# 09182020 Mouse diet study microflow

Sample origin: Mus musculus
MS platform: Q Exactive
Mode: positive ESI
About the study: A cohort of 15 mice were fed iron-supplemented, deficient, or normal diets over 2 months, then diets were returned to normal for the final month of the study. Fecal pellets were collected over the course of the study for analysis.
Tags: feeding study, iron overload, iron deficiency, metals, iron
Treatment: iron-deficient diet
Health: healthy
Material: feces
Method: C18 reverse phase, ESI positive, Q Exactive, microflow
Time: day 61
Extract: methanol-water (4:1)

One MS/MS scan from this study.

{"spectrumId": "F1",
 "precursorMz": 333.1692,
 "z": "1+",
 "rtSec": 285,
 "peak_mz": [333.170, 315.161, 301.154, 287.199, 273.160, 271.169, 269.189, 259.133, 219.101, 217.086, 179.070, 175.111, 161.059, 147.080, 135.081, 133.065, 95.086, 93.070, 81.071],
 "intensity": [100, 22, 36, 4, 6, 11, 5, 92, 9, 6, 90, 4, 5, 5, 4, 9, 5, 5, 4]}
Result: Ion formula C19H25O5+; adduct and structure open. Confidence 0.92.
Peak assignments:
- m/z 81.071 C6H9+
- m/z 93.070 C7H9+
- m/z 95.086 C7H11+
- m/z 133.065 C9H9O+
- m/z 135.081 C9H11O+ (C10H14O4 lost)
- m/z 147.080 C10H11O+ (C9H14O4 lost)
- m/z 161.059 C10H9O2+ (C9H16O3 lost)
- m/z 175.111 C12H15O+ (C7H10O4 lost)
- m/z 179.070 C10H11O3+ (C9H14O2 lost)
- m/z 217.086 C13H13O3+ (C6H12O2 lost)
- m/z 219.101 C13H15O3+ (C6H10O2 lost)
- m/z 259.133 C16H19O3+ (C3H6O2 lost)
- m/z 271.169 C18H23O2+ (CH2O3 lost)
- m/z 333.170 C19H25O5+ precursor
